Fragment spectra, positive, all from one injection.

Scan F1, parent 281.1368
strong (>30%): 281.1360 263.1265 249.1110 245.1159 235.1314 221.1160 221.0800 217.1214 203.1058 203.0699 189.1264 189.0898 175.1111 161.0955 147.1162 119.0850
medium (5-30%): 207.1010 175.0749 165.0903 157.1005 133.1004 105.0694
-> Ion formula C15H21O5+; adduct and structure open. Retention 339 s.
Peak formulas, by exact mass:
105.0694 C8H9+ (loss of C7H12O5)
119.0850 C9H11+ (loss of C6H10O5)
133.1004 C10H13+ (loss of C5H8O5)
147.1162 C11H15+ (loss of C4H6O5)
157.1005 C12H13+ (loss of C3H8O5)
161.0955 C11H13O+ (loss of C4H8O4)
165.0903 C10H13O2+ (loss of C5H8O3)
175.0749 C11H11O2+ (loss of C4H10O3)
175.1111 C12H15O+ (loss of C3H6O4)
189.0898 C12H13O2+ (loss of C3H8O3)
189.1264 C13H17O+ (loss of C2H4O4)
203.0699 C12H11O3+ (loss of C3H10O2)
203.1058 C13H15O2+ (loss of C2H6O3)
207.1010 C12H15O3+ (loss of C3H6O2)
217.1214 C14H17O2+ (loss of CH2O2 + H2O)
221.0800 C12H13O4+ (loss of C3H8O)
221.1160 C13H17O3+ (loss of C2H4O2)
235.1314 C14H19O3+ (loss of CH2O2)
245.1159 C15H17O3+ (loss of 2 H2O)
249.1110 C14H17O4+ (loss of CH4O)
263.1265 C15H19O4+ (loss of H2O)
281.1360 C15H21O5+ (precursor)

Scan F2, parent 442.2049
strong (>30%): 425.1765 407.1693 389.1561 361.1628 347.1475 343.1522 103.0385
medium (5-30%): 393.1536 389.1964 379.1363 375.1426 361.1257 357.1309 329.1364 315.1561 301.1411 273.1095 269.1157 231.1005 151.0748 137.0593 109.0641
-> Ion C21H32NO9+, likely [M+NH4]+ of C21H28O9; structure open. Retention 338 s.
Peak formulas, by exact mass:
103.0385 C4H7O3+
109.0641 C7H9O+
137.0593 C8H9O2+
151.0748 C9H11O2+
231.1005 C14H15O3+
301.1411 C18H21O4+ (loss of C3H11NO5)
329.1364 C19H21O5+ (loss of C2H11NO4)
343.1522 C20H23O5+ (loss of CH9NO4)
347.1475 C19H23O6+ (loss of C2H9NO3)
357.1309 C20H21O6+ (loss of CH11NO3)
361.1257 C19H21O7+ (loss of C2H11NO2)
361.1628 C20H25O6+ (loss of CH7NO3)
375.1426 C20H23O7+ (loss of CH9NO2)
379.1363 C19H23O8+ (loss of C2H9NO)
393.1536 C20H25O8+ (loss of CH7NO)
407.1693 C21H27O8+ (loss of H2O + NH3)

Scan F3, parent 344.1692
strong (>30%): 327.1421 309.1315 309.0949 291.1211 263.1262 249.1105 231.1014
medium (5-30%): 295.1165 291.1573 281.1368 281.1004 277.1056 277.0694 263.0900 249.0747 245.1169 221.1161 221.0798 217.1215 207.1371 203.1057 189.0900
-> Ion C16H26NO7+, likely [M+NH4]+ of C16H22O7; structure open. Retention 270 s.
Peak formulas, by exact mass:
189.0900 C12H13O2+ (loss of C4H13NO5)
203.1057 C13H15O2+ (loss of C3H11NO5)
207.1371 C13H19O2+ (loss of C3H7NO5)
217.1215 C14H17O2+ (loss of C2H9NO5)
221.1161 C13H17O3+ (loss of C3H9NO4)
231.1014 C14H15O3+ (loss of C2H11NO4)
245.1169 C15H17O3+ (loss of CH9NO4)
249.0747 C13H13O5+ (loss of C3H13NO2)
249.1105 C14H17O4+ (loss of C2H9NO3)
263.0900 C14H15O5+ (loss of C2H11NO2)
263.1262 C15H19O4+ (loss of CH7NO3)
277.1056 C15H17O5+ (loss of CH9NO2)
281.1004 C14H17O6+ (loss of C2H9NO)
281.1368 C15H21O5+ (loss of CH5NO2)
291.1211 C16H19O5+ (loss of 2 H2O + NH3)
295.1165 C15H19O6+ (loss of CH7NO)
309.1315 C16H21O6+ (loss of H2O + NH3)
327.1421 C16H23O7+ (loss of NH3)

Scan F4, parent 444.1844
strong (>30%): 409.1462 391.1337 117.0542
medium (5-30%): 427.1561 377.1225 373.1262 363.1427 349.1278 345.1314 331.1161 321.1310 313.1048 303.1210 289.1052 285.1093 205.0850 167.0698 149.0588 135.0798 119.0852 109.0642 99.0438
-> Ion C20H30NO10+, likely [M+NH4]+ of C20H26O10; structure open. Retention 289 s.
Peak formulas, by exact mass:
99.0438 C5H7O2+
109.0642 C7H9O+
117.0542 C5H9O3+
119.0852 C9H11+
135.0798 C9H11O+
149.0588 C9H9O2+
167.0698 C9H11O3+
205.0850 C12H13O3+
303.1210 C17H19O5+ (loss of C3H11NO5)
313.1048 C18H17O5+ (loss of C2H13NO5)
321.1310 C17H21O6+ (loss of C3H9NO4)
331.1161 C18H19O6+ (loss of C2H11NO4)
345.1314 C19H21O6+ (loss of CH9NO4)
349.1278 C18H21O7+ (loss of C2H9NO3)
363.1427 C19H23O7+ (loss of CH7NO3)
373.1262 C20H21O7+ (loss of H9NO3)
377.1225 C19H21O8+ (loss of CH9NO2)
409.1462 C20H25O9+ (loss of H2O + NH3)

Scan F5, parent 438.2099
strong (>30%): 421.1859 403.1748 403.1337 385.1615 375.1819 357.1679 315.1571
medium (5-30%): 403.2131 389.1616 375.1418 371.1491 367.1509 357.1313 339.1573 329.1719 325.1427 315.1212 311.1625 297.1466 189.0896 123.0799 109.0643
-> Ion C22H32NO8+, likely [M+NH4]+ of C22H28O8; structure open. Retention 363 s.
Peak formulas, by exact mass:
109.0643 C7H9O+
123.0799 C8H11O+
189.0896 C12H13O2+
297.1466 C19H21O3+ (loss of C3H11NO5)
311.1625 C20H23O3+ (loss of C2H9NO5)
315.1571 C19H23O4+ (loss of C3H9NO4)
325.1427 C20H21O4+ (loss of C2H11NO4)
339.1573 C21H23O4+ (loss of CH9NO4)
357.1313 C20H21O6+ (loss of C2H11NO2)
357.1679 C21H25O5+ (loss of CH7NO3)
375.1418 C20H23O7+ (loss of C2H9NO)
403.1748 C22H27O7+ (loss of H2O + NH3)

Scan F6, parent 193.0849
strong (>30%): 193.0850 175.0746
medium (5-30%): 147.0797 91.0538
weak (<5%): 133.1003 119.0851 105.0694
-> Ion formula C11H13O3+; adduct and structure open. Retention 343 s.
Peak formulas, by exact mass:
91.0538 C7H7+ (loss of C4H6O3)
147.0797 C10H11O+ (loss of CH2O2)
175.0746 C11H11O2+ (loss of H2O)
193.0850 C11H13O3+ (precursor)

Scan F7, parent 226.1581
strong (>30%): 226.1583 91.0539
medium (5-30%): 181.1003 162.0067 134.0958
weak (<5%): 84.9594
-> Ion formula C16H20N+; adduct and structure open. Likely class: Benzene and substituted derivatives. Retention 310 s.
Peak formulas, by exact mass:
91.0539 C7H7+ (loss of C9H13N)
134.0958 C9H12N+ (loss of C7H8)
181.1003 C14H13+ (loss of C2H7N)
226.1583 C16H20N+ (precursor)

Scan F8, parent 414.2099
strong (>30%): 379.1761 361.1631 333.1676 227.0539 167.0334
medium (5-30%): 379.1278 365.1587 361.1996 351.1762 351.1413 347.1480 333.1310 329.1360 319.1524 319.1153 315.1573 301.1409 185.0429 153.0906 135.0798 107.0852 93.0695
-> Ion C20H32NO8+, likely [M+NH4]+ of C20H28O8; structure open. Retention 362 s.
Peak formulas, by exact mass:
93.0695 C7H9+
107.0852 C8H11+
135.0798 C9H11O+
153.0906 C9H13O2+
167.0334 C8H7O4+
185.0429 C8H9O5+
227.0539 C10H11O6+ (loss of C10H21NO2)
315.1573 C19H23O4+ (loss of CH9NO4)
319.1153 C17H19O6+ (loss of C3H13NO2)
319.1524 C18H23O5+ (loss of C2H9NO3)
329.1360 C19H21O5+ (loss of CH11NO3)
333.1310 C18H21O6+ (loss of C2H11NO2)
333.1676 C19H25O5+ (loss of CH7NO3)
347.1480 C19H23O6+ (loss of CH9NO2)
351.1413 C18H23O7+ (loss of C2H9NO)
361.1631 C20H25O6+ (loss of 2 H2O + NH3)
365.1587 C19H25O7+ (loss of CH7NO)

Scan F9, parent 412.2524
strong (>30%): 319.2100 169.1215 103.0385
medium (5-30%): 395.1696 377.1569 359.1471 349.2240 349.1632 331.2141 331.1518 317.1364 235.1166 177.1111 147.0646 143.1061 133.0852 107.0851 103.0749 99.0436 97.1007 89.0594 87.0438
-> Ion C18H38NO9+, likely [M+NH4]+ of C18H34O9; structure open. Likely class: Carboxylic acids and derivatives. Retention 360 s.
Peak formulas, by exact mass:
87.0438 C4H7O2+
89.0594 C4H9O2+
97.1007 C7H13+
99.0436 C5H7O2+
103.0385 C4H7O3+
103.0749 C5H11O2+
107.0851 C8H11+
133.0852 C6H13O3+
143.1061 C8H15O2+
147.0646 C6H11O4+
169.1215 C10H17O2+
177.1111 C8H17O4+
235.1166 C10H19O6+ (loss of C8H19NO3)
319.2100 C16H31O6+ (loss of C2H7NO3)

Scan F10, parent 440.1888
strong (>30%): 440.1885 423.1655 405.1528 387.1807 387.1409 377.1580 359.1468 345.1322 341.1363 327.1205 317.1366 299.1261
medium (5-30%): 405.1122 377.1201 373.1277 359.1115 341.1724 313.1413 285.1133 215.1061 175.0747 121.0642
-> Ion C21H30NO9+, likely [M+NH4]+ of C21H26O9; structure open. Retention 289 s.
Peak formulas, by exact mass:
121.0642 C8H9O+
175.0747 C11H11O2+
215.1061 C14H15O2+
299.1261 C18H19O4+ (loss of C3H11NO5)
313.1413 C19H21O4+ (loss of C2H9NO5)
317.1366 C18H21O5+ (loss of C3H9NO4)
327.1205 C19H19O5+ (loss of C2H11NO4)
341.1363 C20H21O5+ (loss of CH9NO4)
345.1322 C19H21O6+ (loss of C2H9NO3)
359.1115 C19H19O7+ (loss of C2H11NO2)
359.1468 C20H23O6+ (loss of CH7NO3)
373.1277 C20H21O7+ (loss of CH9NO2)
377.1580 C20H25O7+ (loss of CH5NO2)
387.1409 C21H23O7+ (loss of 2 H2O + NH3)
405.1528 C21H25O8+ (loss of H2O + NH3)
440.1885 C21H30NO9+ (precursor)

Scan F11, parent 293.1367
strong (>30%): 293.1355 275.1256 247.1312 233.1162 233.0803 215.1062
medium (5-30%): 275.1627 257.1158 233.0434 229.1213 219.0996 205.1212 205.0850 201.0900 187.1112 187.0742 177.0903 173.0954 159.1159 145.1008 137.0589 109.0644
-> Ion formula C16H21O5+; adduct and structure open. Retention 350 s.
Peak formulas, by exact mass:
109.0644 C7H9O+ (loss of C9H12O4)
137.0589 C8H9O2+ (loss of C8H12O3)
145.1008 C11H13+ (loss of C5H8O5)
159.1159 C12H15+ (loss of C4H6O5)
173.0954 C12H13O+ (loss of C4H8O4)
177.0903 C11H13O2+ (loss of C5H8O3)
187.0742 C12H11O2+ (loss of C4H10O3)
187.1112 C13H15O+ (loss of C3H6O4)
201.0900 C13H13O2+ (loss of C3H8O3)
205.0850 C12H13O3+ (loss of C4H8O2)
205.1212 C13H17O2+ (loss of C3H4O3)
215.1062 C14H15O2+ (loss of C2H6O3)
229.1213 C15H17O2+ (loss of CH2O2 + H2O)
233.0803 C13H13O4+ (loss of C3H8O)
233.1162 C14H17O3+ (loss of C2H4O2)
247.1312 C15H19O3+ (loss of CH2O2)
257.1158 C16H17O3+ (loss of 2 H2O)
293.1355 C16H21O5+ (precursor)

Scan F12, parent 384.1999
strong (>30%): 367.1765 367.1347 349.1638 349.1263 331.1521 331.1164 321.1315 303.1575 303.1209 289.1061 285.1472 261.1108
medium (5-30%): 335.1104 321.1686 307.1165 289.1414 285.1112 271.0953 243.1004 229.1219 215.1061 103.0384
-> Ion C19H30NO7+, likely [M+NH4]+ of C19H26O7; structure open. Retention 309 s.
Peak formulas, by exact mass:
103.0384 C4H7O3+
271.0953 C16H15O4+ (loss of C3H15NO3)
285.1112 C17H17O4+ (loss of C2H13NO3)
285.1472 C18H21O3+ (loss of CH9NO4)
289.1061 C16H17O5+ (loss of C3H13NO2)
289.1414 C17H21O4+ (loss of C2H9NO3)
303.1209 C17H19O5+ (loss of C2H11NO2)
303.1575 C18H23O4+ (loss of CH7NO3)
307.1165 C16H19O6+ (loss of C3H11NO)
321.1315 C17H21O6+ (loss of C2H9NO)
321.1686 C18H25O5+ (loss of CH5NO2)
331.1521 C19H23O5+ (loss of 2 H2O + NH3)
349.1638 C19H25O6+ (loss of H2O + NH3)

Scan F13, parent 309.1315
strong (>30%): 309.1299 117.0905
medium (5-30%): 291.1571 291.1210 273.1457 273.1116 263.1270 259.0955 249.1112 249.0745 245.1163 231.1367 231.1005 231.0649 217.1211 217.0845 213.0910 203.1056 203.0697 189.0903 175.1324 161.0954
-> Ion formula C16H21O6+; adduct and structure open. Retention 318 s.
Peak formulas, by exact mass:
117.0905 C6H13O2+ (loss of C10H8O4)
161.0954 C11H13O+ (loss of C5H8O5)
189.0903 C12H13O2+ (loss of C4H8O4)
203.0697 C12H11O3+ (loss of C4H10O3)
203.1056 C13H15O2+ (loss of C3H6O4)
213.0910 C14H13O2+ (loss of C2H8O4)
217.0845 C13H13O3+ (loss of C3H8O3)
217.1211 C14H17O2+ (loss of C2H4O4)
231.0649 C13H11O4+ (loss of C3H10O2)
231.1005 C14H15O3+ (loss of C2H6O3)
231.1367 C15H19O2+ (loss of CH2O4)
245.1163 C15H17O3+ (loss of CH2O2 + H2O)
249.0745 C13H13O5+ (loss of C3H8O)
249.1112 C14H17O4+ (loss of C2H4O2)
259.0955 C15H15O4+ (loss of CH6O2)
263.1270 C15H19O4+ (loss of CH2O2)
273.1116 C16H17O4+ (loss of 2 H2O)
291.1210 C16H19O5+ (loss of H2O)
309.1299 C16H21O6+ (precursor)

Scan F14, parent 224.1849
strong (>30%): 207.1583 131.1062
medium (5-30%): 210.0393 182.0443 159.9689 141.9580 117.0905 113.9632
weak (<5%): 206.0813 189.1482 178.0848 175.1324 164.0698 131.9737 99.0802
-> Ion C10H26NO4+, likely [M+NH4]+ of C10H22O4; structure open. Likely class: Organooxygen compounds. Retention 269 s.
Possible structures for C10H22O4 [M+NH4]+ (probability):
COCC(C)OCC(C)OCC(C)O: 0.14
3-[3-(3-methoxypropoxy)propoxy]propan-1-ol, COCCCOCCCOCCCO: 0.05
not listed: 0.81
Peak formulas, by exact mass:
117.0905 C6H13O2+ (loss of C4H13NO2)
131.1062 C7H15O2+ (loss of C3H11NO2)
189.1482 C10H21O3+ (loss of H2O + NH3)
207.1583 C10H23O4+ (loss of NH3)

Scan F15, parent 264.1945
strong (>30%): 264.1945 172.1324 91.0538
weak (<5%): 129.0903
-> Ion C16H26NO2+, likely [M]+ of C16H26NO2; structure open. Retention 289 s.
Possible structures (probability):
COC(=O)CCCCC[N+](C)(C)Cc1ccccc1 as [M]+ (in silico): 0.21
methyl 6-[benzyl(ethyl)amino]hexanoate, CCN(CCCCCC(=O)OC)Cc1ccccc1 as [M+H]+: 0.09
not listed: 0.70
Peak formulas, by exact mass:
91.0538 C7H7+ (loss of C9H19NO2)
129.0903 C7H13O2+ (loss of C9H13N)
172.1324 C9H18NO2+ (loss of C7H8)
264.1945 C16H26NO2+ (precursor)

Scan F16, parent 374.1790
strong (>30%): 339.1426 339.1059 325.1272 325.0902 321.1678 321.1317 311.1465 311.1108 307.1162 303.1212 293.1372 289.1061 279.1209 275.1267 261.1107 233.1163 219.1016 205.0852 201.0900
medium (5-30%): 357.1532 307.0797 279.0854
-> Ion C17H28NO8+, likely [M+NH4]+ of C17H24O8; structure open. Retention 293 s.
Peak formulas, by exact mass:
201.0900 C13H13O2+ (loss of C4H15NO6)
205.0852 C12H13O3+ (loss of C5H15NO5)
233.1163 C14H17O3+ (loss of C3H11NO5)
261.1107 C15H17O4+ (loss of C2H11NO4)
275.1267 C16H19O4+ (loss of CH9NO4)
279.0854 C14H15O6+ (loss of C3H13NO2)
279.1209 C15H19O5+ (loss of C2H9NO3)
289.1061 C16H17O5+ (loss of CH11NO3)
293.1372 C16H21O5+ (loss of CH7NO3)
303.1212 C17H19O5+ (loss of H9NO3)
307.1162 C16H19O6+ (loss of CH9NO2)
311.1108 C15H19O7+ (loss of C2H9NO)
311.1465 C16H23O6+ (loss of CH5NO2)
321.1317 C17H21O6+ (loss of 2 H2O + NH3)
325.1272 C16H21O7+ (loss of CH7NO)
339.1426 C17H23O7+ (loss of H2O + NH3)
357.1532 C17H25O8+ (loss of NH3)

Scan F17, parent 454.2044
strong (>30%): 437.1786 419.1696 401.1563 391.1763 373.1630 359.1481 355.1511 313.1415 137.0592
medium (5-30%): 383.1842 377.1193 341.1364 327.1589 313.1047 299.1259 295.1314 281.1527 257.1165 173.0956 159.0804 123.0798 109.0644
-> Ion C22H32NO9+, likely [M+NH4]+ of C22H28O9; structure open. Retention 325 s.
Peak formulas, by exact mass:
109.0644 C7H9O+
123.0798 C8H11O+
137.0592 C8H9O2+
159.0804 C11H11O+
173.0956 C12H13O+
257.1165 C16H17O3+ (loss of C6H15NO6)
281.1527 C19H21O2+ (loss of C3H11NO7)
295.1314 C19H19O3+ (loss of C3H13NO6)
313.1415 C19H21O4+ (loss of C3H11NO5)
327.1589 C20H23O4+ (loss of C2H9NO5)
341.1364 C20H21O5+ (loss of C2H11NO4)
359.1481 C20H23O6+ (loss of C2H9NO3)
373.1630 C21H25O6+ (loss of CH7NO3)
419.1696 C22H27O8+ (loss of H2O + NH3)
437.1786 C22H29O9+ (loss of NH3)

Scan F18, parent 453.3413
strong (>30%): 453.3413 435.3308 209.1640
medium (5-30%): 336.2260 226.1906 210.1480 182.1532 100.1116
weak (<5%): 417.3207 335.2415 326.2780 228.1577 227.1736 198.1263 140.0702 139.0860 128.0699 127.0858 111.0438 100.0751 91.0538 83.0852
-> Ion formula C24H45N4O4+; adduct and structure open. Retention 277 s.
Peak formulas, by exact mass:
83.0852 C6H11+
100.1116 C6H14N+
111.0438 C6H7O2+
127.0858 C6H11N2O+
128.0699 C6H10NO2+
139.0860 C7H11N2O+
182.1532 C11H20NO+
198.1263 C14H16N+
209.1640 C12H21N2O+
210.1480 C12H20NO2+
226.1906 C12H24N3O+
227.1736 C12H23N2O2+
228.1577 C12H22NO3+
326.2780 C18H36N3O2+ (loss of C6H9NO2)
336.2260 C18H30N3O3+ (loss of C6H15NO)
417.3207 C24H41N4O2+ (loss of 2 H2O)
435.3308 C24H43N4O3+ (loss of H2O)
453.3413 C24H45N4O4+ (precursor)

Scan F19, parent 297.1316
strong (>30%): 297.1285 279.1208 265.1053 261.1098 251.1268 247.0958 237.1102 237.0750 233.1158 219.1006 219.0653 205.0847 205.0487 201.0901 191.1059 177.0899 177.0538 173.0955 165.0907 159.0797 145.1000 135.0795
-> Unknown. Retention 312 s.

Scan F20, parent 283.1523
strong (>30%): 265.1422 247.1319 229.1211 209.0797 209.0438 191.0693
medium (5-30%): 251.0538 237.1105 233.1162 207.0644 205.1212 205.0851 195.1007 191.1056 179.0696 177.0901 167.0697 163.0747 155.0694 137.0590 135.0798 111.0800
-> Ion C15H23O5+, likely [M+H]+ of C15H22O5; structure open. Retention 345 s.
Possible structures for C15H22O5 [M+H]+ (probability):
Oxyhumulinic acid, CC(C)=CCC1(O)C(O)=C(C(=O)CC(C)C)C(=O)C1O: 0.08
Periconone A, CC(C)=CCC1C(=O)C2=C(COCCC2O)C(O)C1O: 0.07
not listed: 0.85
Peak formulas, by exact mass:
111.0800 C7H11O+ (loss of C8H12O4)
135.0798 C9H11O+ (loss of C6H12O4)
137.0590 C8H9O2+ (loss of C7H14O3)
155.0694 C8H11O3+ (loss of C7H12O2)
163.0747 C10H11O2+ (loss of C5H12O3)
167.0697 C9H11O3+ (loss of C6H12O2)
177.0901 C11H13O2+ (loss of C4H10O3)
179.0696 C10H11O3+ (loss of C5H12O2)
191.1056 C12H15O2+ (loss of C3H8O3)
195.1007 C11H15O3+ (loss of C4H8O2)
205.0851 C12H13O3+ (loss of C3H10O2)
205.1212 C13H17O2+ (loss of C2H6O3)
209.0797 C11H13O4+ (loss of C4H10O)
229.1211 C15H17O2+ (loss of 3 H2O)
233.1162 C14H17O3+ (loss of CH6O2)
237.1105 C13H17O4+ (loss of C2H6O)
247.1319 C15H19O3+ (loss of 2 H2O)
265.1422 C15H21O4+ (loss of H2O)

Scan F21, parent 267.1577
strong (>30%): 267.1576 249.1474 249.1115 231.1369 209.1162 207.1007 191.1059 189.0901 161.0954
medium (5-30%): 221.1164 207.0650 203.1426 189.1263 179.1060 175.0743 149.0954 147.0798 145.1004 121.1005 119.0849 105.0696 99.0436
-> Ion formula C15H23O4+; adduct and structure open. Retention 310 s.
Peak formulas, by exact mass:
99.0436 C5H7O2+ (loss of C10H16O2)
105.0696 C8H9+ (loss of C7H14O4)
119.0849 C9H11+ (loss of C6H12O4)
121.1005 C9H13+ (loss of C6H10O4)
145.1004 C11H13+ (loss of C4H10O4)
147.0798 C10H11O+ (loss of C5H12O3)
149.0954 C10H13O+ (loss of C5H10O3)
161.0954 C11H13O+ (loss of C4H10O3)
179.1060 C11H15O2+ (loss of C4H8O2)
189.0901 C12H13O2+ (loss of C3H10O2)
189.1263 C13H17O+ (loss of C2H6O3)
191.1059 C12H15O2+ (loss of C3H8O2)
203.1426 C14H19O+ (loss of CH2O2 + H2O)
207.1007 C12H15O3+ (loss of C3H8O)
209.1162 C12H17O3+ (loss of C3H6O)
221.1164 C13H17O3+ (loss of C2H6O)
231.1369 C15H19O2+ (loss of 2 H2O)
249.1474 C15H21O3+ (loss of H2O)
267.1576 C15H23O4+ (precursor)

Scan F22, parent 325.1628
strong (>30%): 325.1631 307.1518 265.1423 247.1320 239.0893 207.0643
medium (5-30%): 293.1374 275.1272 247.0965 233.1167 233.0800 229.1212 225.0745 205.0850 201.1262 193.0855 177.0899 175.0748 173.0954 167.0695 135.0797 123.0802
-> Ion formula C17H25O6+; adduct and structure open. Retention 343 s.
Peak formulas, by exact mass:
123.0802 C8H11O+
135.0797 C9H11O+ (loss of C8H14O5)
167.0695 C9H11O3+ (loss of C8H14O3)
173.0954 C12H13O+ (loss of C5H12O5)
175.0748 C11H11O2+ (loss of C6H14O4)
177.0899 C11H13O2+ (loss of C6H12O4)
193.0855 C11H13O3+ (loss of C6H12O3)
201.1262 C14H17O+ (loss of C3H8O5)
205.0850 C12H13O3+ (loss of C5H12O3)
207.0643 C11H11O4+ (loss of C6H14O2)
225.0745 C11H13O5+ (loss of C6H12O)
229.1212 C15H17O2+ (loss of C2H8O4)
233.1167 C14H17O3+ (loss of C3H8O3)
247.1320 C15H19O3+ (loss of C2H6O3)
265.1423 C15H21O4+ (loss of C2H4O2)
275.1272 C16H19O4+ (loss of CH6O2)
293.1374 C16H21O5+ (loss of CH4O)
307.1518 C17H23O5+ (loss of H2O)
325.1631 C17H25O6+ (precursor)

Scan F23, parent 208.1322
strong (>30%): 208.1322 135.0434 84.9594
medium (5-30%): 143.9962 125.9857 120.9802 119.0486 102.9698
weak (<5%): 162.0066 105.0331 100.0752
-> Ion formula C12H18NO2+; adduct and structure open. Likely class: Benzene and substituted derivatives. Retention 303 s.
Peak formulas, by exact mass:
100.0752 C5H10NO+ (loss of C7H8O)
119.0486 C8H7O+ (loss of C4H11NO)
135.0434 C8H7O2+ (loss of C4H11N)
208.1322 C12H18NO2+ (precursor)

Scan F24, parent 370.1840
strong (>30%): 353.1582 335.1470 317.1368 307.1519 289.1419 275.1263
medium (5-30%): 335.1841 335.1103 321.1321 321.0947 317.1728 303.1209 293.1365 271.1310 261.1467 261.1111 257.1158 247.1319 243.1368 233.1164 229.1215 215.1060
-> Ion C18H28NO7+, likely [M+NH4]+ of C18H24O7; structure open. Retention 340 s.
Peak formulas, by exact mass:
229.1215 C15H17O2+ (loss of C3H11NO5)
233.1164 C14H17O3+ (loss of C4H11NO4)
243.1368 C16H19O2+ (loss of C2H9NO5)
247.1319 C15H19O3+ (loss of C3H9NO4)
257.1158 C16H17O3+ (loss of C2H11NO4)
261.1111 C15H17O4+ (loss of C3H11NO3)
261.1467 C16H21O3+ (loss of C2H7NO4)
271.1310 C17H19O3+ (loss of CH9NO4)
275.1263 C16H19O4+ (loss of C2H9NO3)
289.1419 C17H21O4+ (loss of CH7NO3)
293.1365 C16H21O5+ (loss of C2H7NO2)
303.1209 C17H19O5+ (loss of CH9NO2)
307.1519 C17H23O5+ (loss of CH5NO2)
317.1368 C18H21O5+ (loss of 2 H2O + NH3)
321.1321 C17H21O6+ (loss of CH7NO)
335.1470 C18H23O6+ (loss of H2O + NH3)
353.1582 C18H25O7+ (loss of NH3)

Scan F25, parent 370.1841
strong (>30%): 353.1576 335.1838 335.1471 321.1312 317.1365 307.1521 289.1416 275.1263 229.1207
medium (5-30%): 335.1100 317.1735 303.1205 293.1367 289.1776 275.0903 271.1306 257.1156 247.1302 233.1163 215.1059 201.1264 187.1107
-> Ion C18H28NO7+, likely [M+NH4]+ of C18H24O7; structure open. Retention 361 s.
Peak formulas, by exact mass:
187.1107 C13H15O+ (loss of C5H13NO6)
201.1264 C14H17O+ (loss of C4H11NO6)
229.1207 C15H17O2+ (loss of C3H11NO5)
233.1163 C14H17O3+ (loss of C4H11NO4)
257.1156 C16H17O3+ (loss of C2H11NO4)
275.0903 C15H15O5+ (loss of C3H13NO2)
275.1263 C16H19O4+ (loss of C2H9NO3)
289.1416 C17H21O4+ (loss of CH7NO3)
293.1367 C16H21O5+ (loss of C2H7NO2)
303.1205 C17H19O5+ (loss of CH9NO2)
307.1521 C17H23O5+ (loss of CH5NO2)
317.1365 C18H21O5+ (loss of 2 H2O + NH3)
321.1312 C17H21O6+ (loss of CH7NO)
335.1471 C18H23O6+ (loss of H2O + NH3)
353.1576 C18H25O7+ (loss of NH3)

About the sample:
Source given for the study: environmental samples
Instrument: Q Exactive
Preparation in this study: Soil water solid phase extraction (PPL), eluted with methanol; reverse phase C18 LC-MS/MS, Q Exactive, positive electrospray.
Run details: method: C18 reverse phase, positive mode, Q Exactive; extract: solid phase extraction (PPL), methanol; material: soil dissolved organic matter
Title: Soil DOM
